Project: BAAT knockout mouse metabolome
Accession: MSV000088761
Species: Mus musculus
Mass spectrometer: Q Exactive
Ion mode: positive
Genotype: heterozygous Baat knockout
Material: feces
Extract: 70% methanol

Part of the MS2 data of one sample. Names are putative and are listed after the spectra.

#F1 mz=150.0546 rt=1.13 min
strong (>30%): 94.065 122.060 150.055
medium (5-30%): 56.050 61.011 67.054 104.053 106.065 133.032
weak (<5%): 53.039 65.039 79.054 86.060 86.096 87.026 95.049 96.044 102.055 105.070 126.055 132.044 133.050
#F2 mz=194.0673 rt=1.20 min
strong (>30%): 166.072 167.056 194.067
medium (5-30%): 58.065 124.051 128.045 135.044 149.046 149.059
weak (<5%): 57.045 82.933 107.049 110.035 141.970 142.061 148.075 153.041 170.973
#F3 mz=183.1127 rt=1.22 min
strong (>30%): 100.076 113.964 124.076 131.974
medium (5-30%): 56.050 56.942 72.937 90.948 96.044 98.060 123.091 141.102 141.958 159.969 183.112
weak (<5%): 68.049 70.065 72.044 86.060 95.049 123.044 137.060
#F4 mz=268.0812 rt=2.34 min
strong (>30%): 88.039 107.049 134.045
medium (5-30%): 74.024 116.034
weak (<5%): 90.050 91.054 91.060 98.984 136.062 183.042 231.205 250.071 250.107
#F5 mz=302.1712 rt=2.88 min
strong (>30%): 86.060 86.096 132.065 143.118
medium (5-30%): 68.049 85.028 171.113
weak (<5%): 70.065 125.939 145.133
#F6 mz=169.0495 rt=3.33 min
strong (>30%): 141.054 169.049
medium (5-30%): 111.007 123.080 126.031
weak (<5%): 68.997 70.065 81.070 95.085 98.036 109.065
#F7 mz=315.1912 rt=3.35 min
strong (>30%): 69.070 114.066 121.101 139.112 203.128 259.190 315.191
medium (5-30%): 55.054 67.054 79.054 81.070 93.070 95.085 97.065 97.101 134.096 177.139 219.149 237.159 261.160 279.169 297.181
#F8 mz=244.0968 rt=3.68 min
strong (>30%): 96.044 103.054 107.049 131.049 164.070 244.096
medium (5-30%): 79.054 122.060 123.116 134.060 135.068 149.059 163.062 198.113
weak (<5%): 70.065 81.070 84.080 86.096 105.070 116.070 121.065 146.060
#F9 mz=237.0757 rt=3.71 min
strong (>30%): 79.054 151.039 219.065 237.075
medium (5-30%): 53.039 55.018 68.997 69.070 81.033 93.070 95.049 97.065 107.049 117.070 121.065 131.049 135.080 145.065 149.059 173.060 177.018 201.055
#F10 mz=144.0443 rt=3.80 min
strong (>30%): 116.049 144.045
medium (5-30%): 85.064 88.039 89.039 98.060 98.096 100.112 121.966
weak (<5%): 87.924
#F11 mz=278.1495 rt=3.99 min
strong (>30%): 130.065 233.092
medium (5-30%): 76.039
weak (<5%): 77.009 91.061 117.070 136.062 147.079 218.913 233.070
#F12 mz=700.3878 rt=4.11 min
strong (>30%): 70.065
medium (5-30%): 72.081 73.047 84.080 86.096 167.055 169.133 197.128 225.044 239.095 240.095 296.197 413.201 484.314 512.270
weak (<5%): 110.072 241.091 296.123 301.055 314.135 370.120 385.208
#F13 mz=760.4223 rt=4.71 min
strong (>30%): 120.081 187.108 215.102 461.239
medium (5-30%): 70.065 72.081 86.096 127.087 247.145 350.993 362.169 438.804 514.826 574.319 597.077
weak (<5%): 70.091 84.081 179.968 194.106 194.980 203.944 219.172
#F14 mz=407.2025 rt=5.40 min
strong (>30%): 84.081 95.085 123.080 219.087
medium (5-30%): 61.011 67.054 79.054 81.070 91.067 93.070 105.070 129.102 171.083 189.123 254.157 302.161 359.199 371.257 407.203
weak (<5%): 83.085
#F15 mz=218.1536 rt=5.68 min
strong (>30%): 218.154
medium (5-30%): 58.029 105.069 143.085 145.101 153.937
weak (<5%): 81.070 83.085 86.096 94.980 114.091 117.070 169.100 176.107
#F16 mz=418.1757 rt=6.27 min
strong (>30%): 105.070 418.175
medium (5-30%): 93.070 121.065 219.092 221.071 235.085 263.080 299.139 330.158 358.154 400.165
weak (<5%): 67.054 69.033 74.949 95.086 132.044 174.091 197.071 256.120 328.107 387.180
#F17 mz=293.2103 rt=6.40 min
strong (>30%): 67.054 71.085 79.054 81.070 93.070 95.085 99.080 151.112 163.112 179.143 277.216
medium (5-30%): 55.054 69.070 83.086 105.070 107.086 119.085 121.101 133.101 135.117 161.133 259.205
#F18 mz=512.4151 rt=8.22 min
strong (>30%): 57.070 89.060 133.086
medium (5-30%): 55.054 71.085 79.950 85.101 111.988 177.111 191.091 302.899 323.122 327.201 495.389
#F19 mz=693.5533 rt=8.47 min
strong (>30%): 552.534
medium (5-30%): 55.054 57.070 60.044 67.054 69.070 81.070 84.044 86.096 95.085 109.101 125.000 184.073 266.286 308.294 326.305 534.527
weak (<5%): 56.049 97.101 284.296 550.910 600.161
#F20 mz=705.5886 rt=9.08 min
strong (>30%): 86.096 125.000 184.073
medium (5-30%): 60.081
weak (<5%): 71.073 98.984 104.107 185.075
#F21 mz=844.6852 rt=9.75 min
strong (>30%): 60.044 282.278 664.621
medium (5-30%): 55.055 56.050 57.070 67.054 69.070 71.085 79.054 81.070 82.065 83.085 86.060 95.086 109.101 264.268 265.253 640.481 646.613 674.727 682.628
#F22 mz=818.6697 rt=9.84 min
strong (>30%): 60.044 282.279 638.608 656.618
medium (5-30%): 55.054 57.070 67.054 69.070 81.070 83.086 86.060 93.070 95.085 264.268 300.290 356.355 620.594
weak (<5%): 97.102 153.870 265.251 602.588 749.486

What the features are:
F1 (150.0546): The ion is C8H8NO2+. Class: Pyridines and derivatives.
Peaks: 150.055 = C8H8NO2+ (precursor) | 132.044 = C8H6NO+ (H2O lost) | 122.060 = C7H8NO+ (CO lost) | 106.065 = C7H8N+ (CO2 lost) | 94.065 = C6H8N+ (C2O2 lost) | 79.054 = C6H7+ (C2HNO2 lost) | 67.054 = C5H7+ (C3HNO2 lost) | 65.039 = C5H5+ (C3H3NO2 lost) | 53.039 = C4H5+ (C4H3NO2 lost)
F2 (194.0673): Likely formula C7H7N5O2 ([M+H]+, ion C7H8N5O2+). Class: Imidazopyrimidines. Confidence 0.92.
Peaks: 194.067 = C7H8N5O2+ (precursor) | 167.056 = C6H7N4O2+ (HCN lost) | 166.072 = C6H8N5O+ (CO lost) | 149.046 = C6H5N4O+ (CH3NO lost) | 128.045 = C4H6N3O2+ (C3H2N2 lost) | 124.051 = C5H6N3O+ (C2H2N2O lost) | 110.035 = C4H4N3O+ (C3H4N2O lost)
Structure candidates for C7H7N5O2 [M+H]+, most likely first: Cn1c(NC=O)nc2nc[nH]c2c1=O (in silico), p=0.11 | N-(9-methyl-6-oxo-1H-purin-2-yl)formamide, Cn1cnc2c(=O)[nH]c(NC=O)nc21, p=0.06 | CN(C=O)c1nc2nc[nH]c2c(=O)[nH]1 (in silico), p=0.05 | none of these, p=0.78
F3 (183.1127): The ion is C9H15N2O2+. Confidence 0.97.
Peaks: 183.112 = C9H15N2O2+ (precursor) | 141.102 = C7H13N2O+ (C2H2O lost) | 124.076 = C7H10NO+ (C2H5NO lost) | 123.091 = C7H11N2+ (C2H4O2 lost) | 100.076 = C5H10NO+ (C4H5NO lost) | 98.060 = C5H8NO+ (C4H7NO lost) | 96.044 = C5H6NO+ (C4H9NO lost) | 56.050 = C3H6N+ (C6H9NO2 lost)
Structure candidates for C9H14N2O2 [M+H]+, most likely first: CC(=O)NCCCN1CC=CC1=O (in silico), p=0.09 | CC#CC(=O)NCCCNC(C)=O (in silico), p=0.04 | none of these, p=0.87
F4 (268.0812): Likely formula C12H13NO6 ([M+H]+, ion C12H14NO6+). Class: Carboxylic acids and derivatives. Confidence 1.00.
Peaks: 250.071 = C12H12NO5+ (H2O lost) | 134.045 = C4H8NO4+ (C8H6O2 lost) | 116.034 = C4H6NO3+ (C8H8O3 lost) | 107.049 = C7H7O+ (C5H7NO5 lost) | 88.039 = C3H6NO2+ (C9H8O4 lost) | 74.024 = C2H4NO2+ (C10H10O4 lost)
Structure candidates for C12H13NO6 [M+H]+, most likely first: 2-[[2-(4-hydroxyphenyl)acetyl]amino]butanedioic acid, O=C(O)CC(NC(=O)Cc1ccc(O)cc1)C(=O)O (in silico), p=0.21 | none of these, p=0.79
F5 (302.1712): Likely formula C13H23N3O5 ([M+H]+, ion C13H24N3O5+). Class: Carboxylic acids and derivatives.
Peaks: 171.113 = C8H15N2O2+ (C5H9NO3 lost) | 145.133 = C7H17N2O+ (C6H7NO4 lost) | 143.118 = C7H15N2O+ (C6H9NO4 lost) | 132.065 = C5H10NO3+ (C8H14N2O2 lost) | 86.096 = C5H12N+ | 86.060 = C4H8NO+ | 85.028 = C4H5O2+ | 70.065 = C4H8N+ | 68.049 = C4H6N+
Structure candidates for C13H23N3O5 [M+H]+, most likely first: CC(C)CC(NC(=O)CN)C(=O)N1CC(O)CC1C(=O)O, p=0.27 | CCC(C)C(NC(=O)CN)C(=O)N1CC(O)CC1C(=O)O (in silico), p=0.06 | none of these, p=0.67
F6 (169.0495): The ion is C8H9O4+. Class: Organooxygen compounds.
Peaks: 169.049 = C8H9O4+ (precursor) | 141.054 = C7H9O3+ (CO lost) | 126.031 = C6H6O3+• | 111.007 = C5H3O3+ (C3H6O lost)
F7 (315.1912): Tentative composition C15H27N2O5+. This ion alone may not settle the call. Confidence 0.85.
Peaks: 315.191 = C15H27N2O5+ (precursor) | 297.181 = C15H25N2O4+ (H2O lost) | 279.169 = C15H23N2O3+ (2 H2O lost) | 261.160 = C15H21N2O2+ (3 H2O lost) | 259.190 = C14H27O4+ (CN2O lost) | 237.159 = C13H21N2O2+ (C2H6O3 lost) | 219.149 = C13H19N2O+ (C2H8O4 lost) | 203.128 = C10H19O4+ (C5H8N2O lost) | 177.139 = C11H17N2+ (C4H10O5 lost) | 139.112 = C9H15O+ (C6H12N2O4 lost) | 134.096 = C9H12N+ (C6H15NO5 lost) | 121.101 = C9H13+ (C6H14N2O5 lost) | 97.101 = C7H13+ | 97.065 = C6H9O+ | 95.085 = C7H11+ | 93.070 = C7H9+ | 81.070 = C6H9+ | 79.054 = C6H7+ | 69.070 = C5H9+ | 67.054 = C5H7+ | 55.054 = C4H7+
F8 (244.0968): The ion is C14H14NO3+. Confidence 0.94.
Peaks: 244.096 = C14H14NO3+ (precursor) | 164.070 = C9H10NO2+ (C5H4O lost) | 149.059 = C9H9O2+ (C5H5NO lost) | 134.060 = C8H8NO+ (C6H6O2 lost) | 131.049 = C9H7O+ (C5H7NO2 lost) | 122.060 = C7H8NO+ (C7H6O2 lost) | 107.049 = C7H7O+ (C7H7NO2 lost) | 103.054 = C8H7+ (C6H7NO3 lost) | 96.044 = C5H6NO+ (C9H8O2 lost) | 79.054 = C6H7+ (C8H7NO3 lost) | 70.065 = C4H8N+ (C10H6O3 lost)
Structure candidates for C14H14NO3 [M]+, most likely first: 2-(3-hydroxypyridin-1-ium-1-yl)-3-phenylpropanoate, O=C(O)C(Cc1ccccc1)[n+]1cccc(O)c1, p=0.30 | none of these, p=0.70
F9 (237.0757): Likely formula C12H12O5 ([M+H]+, ion C12H13O5+).
Peaks: 237.075 = C12H13O5+ (precursor) | 219.065 = C12H11O4+ (H2O lost) | 201.055 = C12H9O3+ (2 H2O lost) | 177.018 = C9H5O4+ (C3H8O lost) | 173.060 = C11H9O2+ (CH2O2 + H2O lost) | 151.039 = C8H7O3+ (C4H6O2 lost) | 149.059 = C9H9O2+ (C3H4O3 lost) | 145.065 = C10H9O+ (C2H4O4 lost) | 135.080 = C9H11O+ (C3H2O4 lost) | 131.049 = C9H7O+ (C3H6O4 lost) | 121.065 = C8H9O+ (C4H4O4 lost) | 117.070 = C9H9+ (C3H4O5 lost) | 107.049 = C7H7O+ (C5H6O4 lost) | 97.065 = C6H9O+ (C6H4O4 lost) | 95.049 = C6H7O+ (C6H6O4 lost) | 93.070 = C7H9+ (C5H4O5 lost) | 81.033 = C5H5O+ (C7H8O4 lost) | 79.054 = C6H7+ (C6H6O5 lost) | 69.070 = C5H9+ (C7H4O5 lost) | 68.997 = C3HO2+ (C9H12O3 lost) | 55.018 = C3H3O+ (C9H10O4 lost) | 53.039 = C4H5+ (C8H8O5 lost)
F10 (144.0443): The ion is C9H6NO+. Confidence 1.00.
Peaks: 144.045 = C9H6NO+ (precursor) | 116.049 = C8H6N+ (CO lost) | 89.039 = C7H5+ (C2HNO lost)
F11 (278.1495): Likely formula C14H16N2O3 ([M+NH4]+, ion C14H20N3O3+).
Peaks: 233.092 = C12H13N2O3+ (C2H7N lost) | 130.065 = C9H8N+ (C5H12N2O3 lost) | 76.039 = C2H6NO2+
F12 (700.3878): Likely formula C31H53N7O11 ([M+H]+, ion C31H54N7O11+). Class: Polypeptides.
Peaks: 512.270 = C23H38N5O8+ (C8H16N2O3 lost) | 296.197 = C15H26N3O3+ | 241.091 = C8H17O8+ | 197.128 = C10H17N2O2+ | 169.133 = C9H17N2O+ | 86.096 = C5H12N+ | 84.080 = C5H10N+ | 72.081 = C4H10N+ | 70.065 = C4H8N+
F13 (760.4223): Likely formula C37H57N7O10 ([M+H]+, ion C37H58N7O10+).
Peaks: 574.319 = C24H44N7O9+ (C13H14O lost) | 247.145 = C14H19N2O2+ | 215.102 = C9H15N2O4+ | 187.108 = C8H15N2O3+ | 127.087 = C6H11N2O+ | 120.081 = C8H10N+ | 86.096 = C5H12N+ | 84.081 = C5H10N+ | 72.081 = C4H10N+ | 70.065 = C4H8N+
F14 (407.2025): Likely formula C18H34N2O4S2 ([M+H]+, ion C18H35N2O4S2+). Class: Carboxylic acids and derivatives.
Peaks: 407.203 = C18H35N2O4S2+ (precursor) | 359.199 = C17H31N2O4S+ (CH4S lost) | 302.161 = C15H28NOS2+ (C3H7NO3 lost) | 254.157 = C14H24NOS+ (C4H11NO3S lost) | 219.087 = C10H19OS2+ (C8H16N2O3 lost) | 189.123 = C8H17N2O3+ | 171.083 = C9H15OS+ | 129.102 = C6H13N2O+ | 123.080 = C8H11O+ | 105.070 = C8H9+ | 95.085 = C7H11+ | 93.070 = C7H9+ | 84.081 = C5H10N+ | 83.085 = C6H11+ | 81.070 = C6H9+ | 79.054 = C6H7+ | 67.054 = C5H7+ | 61.011 = C2H5S+
Structure candidates for C18H34N2O4S2 [M+H]+, most likely first: CSCCC(CCCCC(=O)NCCCCC(NC(C)=O)C(=O)O)SC (in silico), p=0.12 | none of these, p=0.88
F15 (218.1536): Likely formula C14H19NO ([M+H]+, ion C14H20NO+). Confidence 0.80.
Peaks: 218.154 = C14H20NO+ (precursor) | 176.107 = C11H14NO+ (C3H6 lost) | 145.101 = C11H13+ (C3H7NO lost) | 143.085 = C11H11+ (C3H9NO lost) | 117.070 = C9H9+ (C5H11NO lost) | 114.091 = C6H12NO+ (C8H8 lost) | 105.069 = C8H9+ (C6H11NO lost) | 86.096 = C5H12N+ (C9H8O lost) | 83.085 = C6H11+ (C8H9NO lost) | 81.070 = C6H9+ (C8H11NO lost) | 58.029 = C2H4NO+ (C12H16 lost)
F16 (418.1757): Tentative composition C24H24N3O4+. Confidence 0.57.
Peaks: 418.175 = C24H24N3O4+ (precursor) | 400.165 = C24H22N3O3+ (H2O lost) | 358.154 = C22H20N3O2+ (C2H4O2 lost) | 328.107 = C20H14N3O2+ (C4H10O2 lost) | 299.139 = C17H19N2O3+ (C7H5NO lost) | 263.080 = C16H11N2O2+ (C8H13NO2 lost) | 256.120 = C15H16N2O2+• | 221.071 = C14H9N2O+ (C10H15NO3 lost) | 219.092 = C15H11N2+ (C9H13NO4 lost) | 197.071 = C12H9N2O+ | 174.091 = C11H12NO+ | 132.044 = C8H6NO+ | 121.065 = C8H9O+ | 105.070 = C8H9+ | 95.086 = C7H11+ | 93.070 = C7H9+ | 69.033 = C4H5O+ | 67.054 = C5H7+
F17 (293.2103): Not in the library, but it fragments like FA 18:3;O offset by -2.0157 = -H2. (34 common, 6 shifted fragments) That gives C18H28O3 ([M+H]+). Reads as two fewer hydrogens (one more ring or double bond). The scaffold is a hypothesis.
Peaks: 179.143 = C12H19O+ (C6H10O2 lost) | 163.112 = C11H15O+ (C7H14O2 lost) | 161.133 = C12H17+ (C6H12O3 lost) | 151.112 = C10H15O+ (C8H14O2 lost) | 135.117 = C10H15+ (C8H14O3 lost) | 133.101 = C10H13+ (C8H16O3 lost) | 121.101 = C9H13+ (C9H16O3 lost) | 119.085 = C9H11+ (C9H18O3 lost) | 107.086 = C8H11+ (C10H18O3 lost) | 105.070 = C8H9+ (C10H20O3 lost) | 99.080 = C6H11O+ (C12H18O2 lost) | 95.085 = C7H11+ (C11H18O3 lost) | 93.070 = C7H9+ | 83.086 = C6H11+ | 81.070 = C6H9+ | 79.054 = C6H7+ | 71.085 = C5H11+ | 69.070 = C5H9+ | 67.054 = C5H7+ | 55.054 = C4H7+
F18 (512.4151): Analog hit: Polidocanol | CCCCCCCCCCCCOCCOCCOCCOCCOCCOCCOCCOCCOCCO | [M+NH4]+ | delta -88.0524 | -C4H8O2. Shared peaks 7, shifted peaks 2. Likely C26H54O8, observed as [M+NH4]+. Treat the relationship as a lead only.
Peaks: 495.389 = C26H55O8+ (NH3 lost) | 327.201 = C14H31O8+ (C12H27N lost) | 177.111 = C8H17O4+ | 133.086 = C6H13O3+ | 89.060 = C4H9O2+ | 85.101 = C6H13+ | 71.085 = C5H11+ | 57.070 = C4H9+ | 55.054 = C4H7+
F19 (693.5533): The ion is C37H78N2O7P+. Class: Organic phosphoric acids and derivatives.
Peaks: 552.534 = C35H70NO3+ (C2H8NO4P lost) | 326.305 = C20H40NO2+ | 308.294 = C20H38NO+ | 184.073 = C5H15NO4P+ | 125.000 = C2H6O4P+ | 109.101 = C8H13+ | 97.101 = C7H13+ | 95.085 = C7H11+ | 86.096 = C5H12N+ | 84.044 = C4H6NO+ | 81.070 = C6H9+ | 69.070 = C5H9+ | 67.054 = C5H7+ | 60.044 = C2H6NO+ | 57.070 = C4H9+ | 56.049 = C3H6N+ | 55.054 = C4H7+
F20 (705.5886): Lipid: SM 34:0;O2 (C39H81N2O6P, [M+H]+).
Peaks: 184.073 = C5H15NO4P+ | 125.000 = C2H6O4P+ | 86.096 = C5H12N+ | 60.081 = C3H10N+
F21 (844.6852): Likely formula C48H93NO10 ([M+H]+, ion C48H94NO10+). Class: Sphingolipids. Confidence 0.95.
Peaks: 664.621 = C42H82NO4+ (C6H12O6 lost) | 646.613 = C42H80NO3+ (C6H14O7 lost) | 282.278 = C18H36NO+ | 264.268 = C18H34N+ | 109.101 = C8H13+ | 95.086 = C7H11+ | 86.060 = C4H8NO+ | 83.085 = C6H11+ | 82.065 = C5H8N+ | 81.070 = C6H9+ | 79.054 = C6H7+ | 71.085 = C5H11+ | 69.070 = C5H9+ | 67.054 = C5H7+ | 60.044 = C2H6NO+ | 57.070 = C4H9+ | 56.050 = C3H6N+ | 55.055 = C4H7+
F22 (818.6697): Likely formula C46H91NO10 ([M+H]+, ion C46H92NO10+). Class: Sphingolipids. Confidence 0.99.
Peaks: 656.618 = C40H82NO5+ (C6H10O5 lost) | 638.608 = C40H80NO4+ (C6H12O6 lost) | 620.594 = C40H78NO3+ (C6H14O7 lost) | 300.290 = C18H38NO2+ | 282.279 = C18H36NO+ | 264.268 = C18H34N+ | 97.102 = C7H13+ | 95.085 = C7H11+ | 93.070 = C7H9+ | 86.060 = C4H8NO+ | 83.086 = C6H11+ | 81.070 = C6H9+ | 69.070 = C5H9+ | 67.054 = C5H7+ | 60.044 = C2H6NO+ | 57.070 = C4H9+ | 55.054 = C4H7+
